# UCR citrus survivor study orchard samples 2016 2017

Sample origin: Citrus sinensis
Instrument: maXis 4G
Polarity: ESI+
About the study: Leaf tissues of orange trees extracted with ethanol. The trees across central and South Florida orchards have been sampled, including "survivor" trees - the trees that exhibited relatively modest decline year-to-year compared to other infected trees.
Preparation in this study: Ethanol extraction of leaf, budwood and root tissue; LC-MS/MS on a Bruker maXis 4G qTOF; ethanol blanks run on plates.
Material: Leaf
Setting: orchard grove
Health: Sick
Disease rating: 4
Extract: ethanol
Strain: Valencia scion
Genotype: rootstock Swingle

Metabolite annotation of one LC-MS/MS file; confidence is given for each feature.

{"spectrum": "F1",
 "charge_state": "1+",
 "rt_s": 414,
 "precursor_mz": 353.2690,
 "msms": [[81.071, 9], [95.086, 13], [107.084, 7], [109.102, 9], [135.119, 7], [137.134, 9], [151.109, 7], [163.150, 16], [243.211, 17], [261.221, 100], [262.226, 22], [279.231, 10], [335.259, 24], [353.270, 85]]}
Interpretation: The ion is C21H37O4+. Estimated probability 1.00.
Peak assignments: 353.270 precursor | 335.259 C21H35O3+ | 279.231 C18H31O2+ | 261.221 C18H29O+ | 243.211 C18H27+ | 109.102 C8H13+ | 107.084 C8H11+ | 95.086 C7H11+ | 81.071 C6H9+

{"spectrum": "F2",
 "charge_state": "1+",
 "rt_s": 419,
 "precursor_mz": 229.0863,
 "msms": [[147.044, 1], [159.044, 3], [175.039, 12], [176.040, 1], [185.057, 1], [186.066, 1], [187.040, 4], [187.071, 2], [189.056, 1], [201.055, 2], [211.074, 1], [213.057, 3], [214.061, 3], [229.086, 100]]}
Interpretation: The ion is C14H13O3+. Estimated probability 1.00.
Peak assignments: 229.086 precursor | 211.074 C14H11O2+ | 201.055 C12H9O3+ | 187.040 C11H7O3+ | 175.039 C10H7O3+ | 159.044 C10H7O2+ | 147.044 C9H7O2+

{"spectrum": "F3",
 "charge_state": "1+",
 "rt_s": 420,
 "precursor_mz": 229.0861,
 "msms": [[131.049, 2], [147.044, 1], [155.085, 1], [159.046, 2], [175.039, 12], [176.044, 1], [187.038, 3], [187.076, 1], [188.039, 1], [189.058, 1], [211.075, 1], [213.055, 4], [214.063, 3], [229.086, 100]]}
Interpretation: The ion is C14H13O3+. Likely class: Coumarins and derivatives. Estimated probability 1.00.
Peak assignments: 229.086 precursor | 213.055 C13H9O3+ | 211.075 C14H11O2+ | 187.076 C12H11O2+ | 187.038 C11H7O3+ | 175.039 C10H7O3+ | 155.085 C12H11+ | 147.044 C9H7O2+ | 131.049 C9H7O+

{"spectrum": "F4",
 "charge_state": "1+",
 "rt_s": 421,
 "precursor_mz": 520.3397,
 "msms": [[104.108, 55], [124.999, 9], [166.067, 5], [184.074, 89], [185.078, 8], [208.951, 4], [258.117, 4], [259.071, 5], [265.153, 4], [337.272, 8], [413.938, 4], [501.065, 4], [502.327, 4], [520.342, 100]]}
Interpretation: [M+H]+ of LPC 18:2, C26H50NO7P (rule-based lipid annotation).
Peak assignments: 520.342 precursor | 502.327 C26H49NO6P+ | 337.272 C21H37O3+ | 259.071 C11H16O5P+ | 124.999 C2H6O4P+ | 104.108 C5H14NO+

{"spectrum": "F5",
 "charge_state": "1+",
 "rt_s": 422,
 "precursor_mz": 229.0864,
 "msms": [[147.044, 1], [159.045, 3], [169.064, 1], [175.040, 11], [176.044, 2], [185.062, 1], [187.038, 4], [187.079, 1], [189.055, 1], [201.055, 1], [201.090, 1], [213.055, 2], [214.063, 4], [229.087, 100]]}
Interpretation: The ion is C14H13O3+. Estimated probability 1.00.
Peak assignments: 229.087 precursor | 213.055 C13H9O3+ | 201.090 C13H13O2+ | 201.055 C12H9O3+ | 189.055 C11H9O3+ | 187.038 C11H7O3+ | 175.040 C10H7O3+ | 169.064 C12H9O+ | 159.045 C10H7O2+ | 147.044 C9H7O2+

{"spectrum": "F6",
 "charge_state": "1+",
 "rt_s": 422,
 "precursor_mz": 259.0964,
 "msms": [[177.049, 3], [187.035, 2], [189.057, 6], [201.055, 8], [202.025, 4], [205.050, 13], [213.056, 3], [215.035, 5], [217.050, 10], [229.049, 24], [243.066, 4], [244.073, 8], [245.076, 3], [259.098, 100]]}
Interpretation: The ion is C15H15O4+. Estimated probability 1.00.
Peak assignments: 259.098 precursor | 243.066 C14H11O4+ | 229.049 C13H9O4+ | 217.050 C12H9O4+ | 215.035 C12H7O4+ | 213.056 C13H9O3+ | 205.050 C11H9O4+ | 201.055 C12H9O3+

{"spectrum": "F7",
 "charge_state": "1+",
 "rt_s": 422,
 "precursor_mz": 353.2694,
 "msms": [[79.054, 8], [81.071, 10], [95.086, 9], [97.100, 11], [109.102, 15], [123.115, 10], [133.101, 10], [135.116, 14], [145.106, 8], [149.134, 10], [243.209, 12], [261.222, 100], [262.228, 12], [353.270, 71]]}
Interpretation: The ion is C21H37O4+. Estimated probability 1.00.
Peak assignments: 353.270 precursor | 261.222 C18H29O+ | 243.209 C18H27+ | 135.116 C10H15+ | 133.101 C10H13+ | 109.102 C8H13+ | 97.100 C7H13+ | 95.086 C7H11+ | 81.071 C6H9+ | 79.054 C6H7+

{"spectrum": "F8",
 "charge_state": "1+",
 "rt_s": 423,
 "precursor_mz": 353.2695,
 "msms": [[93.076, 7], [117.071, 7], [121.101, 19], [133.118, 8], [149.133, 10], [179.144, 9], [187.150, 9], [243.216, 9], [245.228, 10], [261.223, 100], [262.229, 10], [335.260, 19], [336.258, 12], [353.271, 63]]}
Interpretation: The ion is C21H37O4+. Estimated probability 0.97.
Peak assignments: 353.271 precursor | 335.260 C21H35O3+ | 261.223 C18H29O+ | 245.228 C18H29+ | 179.144 C12H19O+ | 149.133 C11H17+ | 121.101 C9H13+ | 117.071 C9H9+

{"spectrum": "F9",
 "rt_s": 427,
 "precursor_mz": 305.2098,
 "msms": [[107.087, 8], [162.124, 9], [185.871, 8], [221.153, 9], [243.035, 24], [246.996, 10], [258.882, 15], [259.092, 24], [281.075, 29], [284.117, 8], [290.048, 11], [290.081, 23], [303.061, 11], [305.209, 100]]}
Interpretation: Unknown.

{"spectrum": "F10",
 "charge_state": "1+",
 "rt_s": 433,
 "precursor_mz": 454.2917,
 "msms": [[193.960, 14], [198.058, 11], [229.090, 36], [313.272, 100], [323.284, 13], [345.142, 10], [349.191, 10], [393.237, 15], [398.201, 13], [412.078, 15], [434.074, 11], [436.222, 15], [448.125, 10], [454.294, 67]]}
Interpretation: Lipid: LPE 16:0 (C21H44NO7P, [M+H]+).
Peak assignments: 454.294 precursor | 393.237 C19H38O6P+ | 313.272 C19H37O3+

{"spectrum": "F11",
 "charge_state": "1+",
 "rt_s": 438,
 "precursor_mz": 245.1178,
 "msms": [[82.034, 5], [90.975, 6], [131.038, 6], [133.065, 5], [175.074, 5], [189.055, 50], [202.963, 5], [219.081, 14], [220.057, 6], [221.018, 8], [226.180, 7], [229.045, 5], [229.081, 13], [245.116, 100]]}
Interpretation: The ion is C15H17O3+. Estimated probability 0.94.
Peak assignments: 245.116 precursor | 189.055 C11H9O3+ | 175.074 C11H11O2+ | 133.065 C9H9O+
Candidates for C15H16O3 [M+H]+, with the chance of each: 22% Osthole, COc1ccc2ccc(=O)oc2c1CC=C(C)C | 6% COC(=O)C1=C(c2ccc(CC=C(C)C)cc2)O1 | 72% other

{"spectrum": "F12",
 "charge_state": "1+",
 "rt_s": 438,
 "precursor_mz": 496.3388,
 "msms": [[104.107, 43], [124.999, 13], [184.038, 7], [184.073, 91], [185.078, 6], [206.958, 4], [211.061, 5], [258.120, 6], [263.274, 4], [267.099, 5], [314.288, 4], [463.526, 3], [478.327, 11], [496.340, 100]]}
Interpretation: Lipid: LPC 16:0 (C24H50NO7P, [M+H]+).
Peak assignments: 496.340 precursor | 478.327 C24H49NO6P+ | 184.073 C5H15NO4P+ | 124.999 C2H6O4P+ | 104.107 C5H14NO+

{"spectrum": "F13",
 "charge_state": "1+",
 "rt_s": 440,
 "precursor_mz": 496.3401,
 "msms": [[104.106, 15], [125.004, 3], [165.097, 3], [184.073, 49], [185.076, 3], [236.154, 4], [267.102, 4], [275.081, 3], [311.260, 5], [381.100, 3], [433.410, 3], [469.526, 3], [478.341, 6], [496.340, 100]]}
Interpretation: LPC 16:0, C24H50NO7P, [M+H]+; lysophosphatidylcholine by its class-specific fragments.
Peak assignments: 496.340 precursor | 184.073 C5H15NO4P+ | 104.106 C5H14NO+

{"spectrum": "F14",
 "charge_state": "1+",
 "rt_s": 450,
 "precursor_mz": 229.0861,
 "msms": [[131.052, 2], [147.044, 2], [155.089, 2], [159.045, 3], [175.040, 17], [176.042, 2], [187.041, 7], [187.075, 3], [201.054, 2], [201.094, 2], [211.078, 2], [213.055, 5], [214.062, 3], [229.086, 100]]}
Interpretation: C14H13O3+; most likely C14H12O3 as [M+H]+. No structure assigned. Estimated probability 0.96.
Peak assignments: 229.086 precursor | 213.055 C13H9O3+ | 201.054 C12H9O3+ | 187.075 C12H11O2+ | 175.040 C10H7O3+ | 159.045 C10H7O2+ | 147.044 C9H7O2+
Candidates for C14H12O3 [M+H]+, with the chance of each: 19% Seselin, CC1(C)C=Cc2c(ccc3ccc(=O)oc23)O1 | 11% Xanthyletin, CC1(C)C=Cc2cc3ccc(=O)oc3cc2O1 | 70% other

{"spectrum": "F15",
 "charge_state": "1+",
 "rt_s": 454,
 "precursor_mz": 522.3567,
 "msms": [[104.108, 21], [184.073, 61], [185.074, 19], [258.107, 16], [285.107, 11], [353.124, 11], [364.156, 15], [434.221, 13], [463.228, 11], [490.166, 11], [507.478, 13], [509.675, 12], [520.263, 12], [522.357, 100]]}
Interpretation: Fragments are those of a lysophosphatidylcholine. Mass fits LPC 18:1, C26H52NO7P, as [M+H]+. Double-bond position and branching are not determined.
Peak assignments: 522.357 precursor | 184.073 C5H15NO4P+ | 104.108 C5H14NO+

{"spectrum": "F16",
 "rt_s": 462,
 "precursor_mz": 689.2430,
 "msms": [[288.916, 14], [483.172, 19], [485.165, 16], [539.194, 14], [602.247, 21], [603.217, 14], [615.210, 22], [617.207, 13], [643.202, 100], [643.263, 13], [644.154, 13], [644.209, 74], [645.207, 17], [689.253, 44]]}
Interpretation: No annotation.

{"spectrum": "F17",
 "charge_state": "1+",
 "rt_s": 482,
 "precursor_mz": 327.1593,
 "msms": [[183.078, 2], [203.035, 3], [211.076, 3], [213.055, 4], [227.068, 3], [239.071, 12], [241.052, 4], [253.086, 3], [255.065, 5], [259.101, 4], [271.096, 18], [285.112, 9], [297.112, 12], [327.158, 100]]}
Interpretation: C20H23O4+; most likely C20H22O4 as [M+H]+. No structure assigned. Estimated probability 0.98.
Peak assignments: 327.158 precursor | 297.112 C18H17O4+ | 285.112 C17H17O4+ | 271.096 C16H15O4+ | 255.065 C15H11O4+ | 253.086 C16H13O3+ | 239.071 C15H11O3+ | 227.068 C14H11O3+ | 213.055 C13H9O3+ | 211.076 C14H11O2+ | 203.035 C11H7O4+
Candidates for C20H22O4 [M+H]+, with the chance of each: 23% Dentatin, C=CC(C)(C)c1c2c(c(OC)c3ccc(=O)oc13)C=CC(C)(C)O2 | 17% C=CC(C)(C)c1c(OC)c2c(c3ccc(=O)oc13)OC(C)(C)C=C2 | 60% other

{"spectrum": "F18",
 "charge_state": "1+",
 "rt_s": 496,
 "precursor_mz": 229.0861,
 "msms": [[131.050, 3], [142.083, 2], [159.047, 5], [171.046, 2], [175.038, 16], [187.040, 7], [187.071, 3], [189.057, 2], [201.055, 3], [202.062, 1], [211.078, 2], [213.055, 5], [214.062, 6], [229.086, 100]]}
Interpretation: C14H13O3+; most likely C14H12O3 as [M+H]+. No structure assigned. Estimated probability 0.93.
Peak assignments: 229.086 precursor | 213.055 C13H9O3+ | 201.055 C12H9O3+ | 187.040 C11H7O3+ | 175.038 C10H7O3+ | 131.050 C9H7O+
Candidates for C14H12O3 [M+H]+, with the chance of each: 18% Seselin, CC1(C)C=Cc2c(ccc3ccc(=O)oc23)O1 | 11% Xanthyletin, CC1(C)C=Cc2cc3ccc(=O)oc3cc2O1 | 71% other

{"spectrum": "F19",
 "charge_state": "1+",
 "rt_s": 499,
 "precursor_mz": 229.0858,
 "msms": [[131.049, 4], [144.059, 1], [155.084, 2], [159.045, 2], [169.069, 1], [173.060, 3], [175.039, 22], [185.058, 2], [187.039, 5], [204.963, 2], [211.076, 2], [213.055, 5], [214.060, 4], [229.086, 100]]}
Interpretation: The ion is C14H13O3+. Estimated probability 1.00.
Peak assignments: 229.086 precursor | 213.055 C13H9O3+ | 211.076 C14H11O2+ | 187.039 C11H7O3+ | 185.058 C12H9O2+ | 175.039 C10H7O3+ | 173.060 C11H9O2+ | 159.045 C10H7O2+ | 155.084 C12H11+ | 131.049 C9H7O+

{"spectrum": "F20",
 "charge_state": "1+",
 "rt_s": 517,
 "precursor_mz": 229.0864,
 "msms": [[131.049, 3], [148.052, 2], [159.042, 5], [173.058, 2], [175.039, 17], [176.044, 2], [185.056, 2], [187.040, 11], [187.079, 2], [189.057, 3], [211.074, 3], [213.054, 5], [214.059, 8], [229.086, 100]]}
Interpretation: C14H13O3+; most likely C14H12O3 as [M+H]+. No structure assigned. Estimated probability 0.95.
Peak assignments: 229.086 precursor | 213.054 C13H9O3+ | 211.074 C14H11O2+ | 187.040 C11H7O3+ | 175.039 C10H7O3+ | 173.058 C11H9O2+ | 131.049 C9H7O+
Candidates for C14H12O3 [M+H]+, with the chance of each: 19% Seselin, CC1(C)C=Cc2c(ccc3ccc(=O)oc23)O1 | 11% Xanthyletin, CC1(C)C=Cc2cc3ccc(=O)oc3cc2O1 | 70% other
